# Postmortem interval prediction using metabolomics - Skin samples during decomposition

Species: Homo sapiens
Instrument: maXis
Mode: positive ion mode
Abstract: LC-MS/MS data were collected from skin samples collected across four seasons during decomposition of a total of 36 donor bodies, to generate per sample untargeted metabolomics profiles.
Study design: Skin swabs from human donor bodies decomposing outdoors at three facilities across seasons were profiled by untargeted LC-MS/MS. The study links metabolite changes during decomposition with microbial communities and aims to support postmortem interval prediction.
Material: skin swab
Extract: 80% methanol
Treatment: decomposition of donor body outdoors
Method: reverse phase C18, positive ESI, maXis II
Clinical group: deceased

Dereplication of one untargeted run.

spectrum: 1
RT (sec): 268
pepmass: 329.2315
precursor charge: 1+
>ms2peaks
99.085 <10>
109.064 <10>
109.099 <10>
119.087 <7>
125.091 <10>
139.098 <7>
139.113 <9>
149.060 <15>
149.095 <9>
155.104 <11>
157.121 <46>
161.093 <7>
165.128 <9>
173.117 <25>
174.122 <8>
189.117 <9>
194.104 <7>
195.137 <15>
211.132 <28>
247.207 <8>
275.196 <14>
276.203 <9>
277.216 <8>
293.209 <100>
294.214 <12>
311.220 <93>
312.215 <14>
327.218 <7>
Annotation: Ion C18H33O5+, likely [M+H]+ of C18H32O5; structure open. Estimated probability 0.80.

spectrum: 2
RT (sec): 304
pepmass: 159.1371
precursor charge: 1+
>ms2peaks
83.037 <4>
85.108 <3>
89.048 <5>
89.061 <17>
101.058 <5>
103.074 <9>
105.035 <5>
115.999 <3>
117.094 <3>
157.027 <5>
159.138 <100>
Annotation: Ion C9H19O2+, likely [M+H]+ of C9H18O2; structure open. Estimated probability 0.95.
Possible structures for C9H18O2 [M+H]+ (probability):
- 29% Methyl n-octanoate, CCCCCCCC(=O)OC
- 10% Pentyl butyrate, CCCCCOC(=O)CCC
- 8% Perlargonic acid, CCCCCCCCC(=O)O
- 53% other

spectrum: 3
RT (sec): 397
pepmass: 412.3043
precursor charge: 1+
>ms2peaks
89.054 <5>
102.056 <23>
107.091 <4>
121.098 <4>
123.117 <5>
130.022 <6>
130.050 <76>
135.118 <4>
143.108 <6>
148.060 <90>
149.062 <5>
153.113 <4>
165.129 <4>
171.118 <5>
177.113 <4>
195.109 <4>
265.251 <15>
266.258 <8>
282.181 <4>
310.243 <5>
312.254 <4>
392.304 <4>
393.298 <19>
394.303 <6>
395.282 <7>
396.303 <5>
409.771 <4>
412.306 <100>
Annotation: Peaks explained: 148.060 C5H10NO4+, 130.050 C5H8NO3+. Ion C23H42NO5+, likely [M+H]+ of C23H41NO5; structure open. Estimated probability 0.99.

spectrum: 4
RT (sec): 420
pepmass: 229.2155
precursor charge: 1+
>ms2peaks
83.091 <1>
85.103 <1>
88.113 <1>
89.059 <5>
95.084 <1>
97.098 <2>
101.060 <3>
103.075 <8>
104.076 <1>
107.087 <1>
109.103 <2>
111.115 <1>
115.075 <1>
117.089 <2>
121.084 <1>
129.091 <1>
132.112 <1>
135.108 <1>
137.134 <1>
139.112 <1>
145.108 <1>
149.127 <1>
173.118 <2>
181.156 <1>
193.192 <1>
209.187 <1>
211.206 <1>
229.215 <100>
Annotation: The ion is C14H29O2+. Estimated probability 0.99.
Possible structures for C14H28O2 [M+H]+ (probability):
- 23% Ethyl dodecanoate, CCCCCCCCCCCC(=O)OCC
- 12% Methyl tridecanoate, CCCCCCCCCCCCC(=O)OC
- 8% Dodecyl acetate, CCCCCCCCCCCCOC(C)=O
- 4% Myristic acid, CCCCCCCCCCCCCC(=O)O
- 53% other

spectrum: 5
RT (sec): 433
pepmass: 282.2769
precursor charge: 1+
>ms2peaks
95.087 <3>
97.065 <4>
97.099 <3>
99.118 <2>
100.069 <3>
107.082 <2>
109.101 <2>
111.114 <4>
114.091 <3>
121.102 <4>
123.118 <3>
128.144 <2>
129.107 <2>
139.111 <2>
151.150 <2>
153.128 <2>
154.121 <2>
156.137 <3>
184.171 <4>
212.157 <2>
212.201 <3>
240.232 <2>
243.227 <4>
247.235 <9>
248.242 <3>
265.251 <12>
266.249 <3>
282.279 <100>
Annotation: The ion is C18H36NO+. Estimated probability 0.93.

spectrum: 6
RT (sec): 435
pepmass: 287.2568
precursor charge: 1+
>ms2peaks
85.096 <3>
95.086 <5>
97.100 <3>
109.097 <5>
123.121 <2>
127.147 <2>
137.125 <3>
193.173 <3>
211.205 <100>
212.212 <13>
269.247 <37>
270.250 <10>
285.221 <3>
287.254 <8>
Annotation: Ion C17H35O3+, likely [M+H]+ of C17H34O3; structure open. Class: Fatty Acyls. Estimated probability 0.98.
Possible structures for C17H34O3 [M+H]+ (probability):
- 25% 3-hydroxypropyl tetradecanoate, CCCCCCCCCCCCCC(=O)OCCCO
- 5% 2-hydroxypropyl tetradecanoate, CCCCCCCCCCCCCC(=O)OCC(C)O
- 70% other

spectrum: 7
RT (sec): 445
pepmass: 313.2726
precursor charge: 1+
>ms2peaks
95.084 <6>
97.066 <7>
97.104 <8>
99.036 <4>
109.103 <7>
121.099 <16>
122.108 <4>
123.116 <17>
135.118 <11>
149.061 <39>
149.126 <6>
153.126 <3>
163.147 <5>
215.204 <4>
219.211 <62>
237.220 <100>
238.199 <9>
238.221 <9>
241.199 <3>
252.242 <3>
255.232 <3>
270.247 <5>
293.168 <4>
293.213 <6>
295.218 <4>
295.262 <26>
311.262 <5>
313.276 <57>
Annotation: The ion is C19H37O3+. Estimated probability 1.00.

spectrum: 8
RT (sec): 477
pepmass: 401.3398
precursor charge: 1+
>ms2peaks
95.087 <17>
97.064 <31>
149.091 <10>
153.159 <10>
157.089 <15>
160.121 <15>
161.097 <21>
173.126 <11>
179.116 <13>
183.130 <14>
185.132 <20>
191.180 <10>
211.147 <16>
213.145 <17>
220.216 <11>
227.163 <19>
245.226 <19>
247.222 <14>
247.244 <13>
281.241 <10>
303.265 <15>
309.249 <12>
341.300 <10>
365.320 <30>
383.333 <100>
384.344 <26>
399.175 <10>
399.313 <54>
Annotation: The ion is C27H45O2+. Class: Steroids and steroid derivatives. Estimated probability 0.93.
Possible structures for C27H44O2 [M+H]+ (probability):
- 31% alfacalcidol, C=C1C(=CC=C2CCCC3(C)C2CCC3C(C)CCCC(C)C)CC(O)CC1O
- 7% cholesta-5,7-dien-3beta,24S-diol, CC(C)C(O)CCC(C)C1CCC2C3=CC=C4CC(O)CCC4(C)C3CCC21C
- 6% Cholesta-5,7-diene-1,3-diol, CC(C)CCCC(C)C1CCC2C3=CC=C4CC(O)CC(O)C4(C)C3CCC21C
- 6% cholesta-5,7-dien-3beta,4beta-diol, CC(C)CCCC(C)C1CCC2C3=CC=C4C(O)C(O)CCC4(C)C3CCC21C
- 50% other

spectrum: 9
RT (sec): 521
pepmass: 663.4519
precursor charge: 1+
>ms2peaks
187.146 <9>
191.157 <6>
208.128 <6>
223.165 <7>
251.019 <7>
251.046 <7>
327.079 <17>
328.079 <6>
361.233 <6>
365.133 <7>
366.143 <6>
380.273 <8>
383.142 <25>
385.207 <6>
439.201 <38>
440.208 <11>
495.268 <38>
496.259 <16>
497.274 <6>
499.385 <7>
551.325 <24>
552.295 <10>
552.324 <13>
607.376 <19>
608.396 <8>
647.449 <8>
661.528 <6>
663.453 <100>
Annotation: The ion is C42H64O4P+. Estimated probability 0.95.
Possible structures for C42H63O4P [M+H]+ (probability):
- 15% Tris(2,4-di-tert-butylphenyl)phosphate, CC(C)(C)c1ccc(OP(=O)(Oc2ccc(C(C)(C)C)cc2C(C)(C)C)Oc2ccc(C(C)(C)C)cc2C(C)(C)C)c(C(C)(C)C)c1
- 85% other
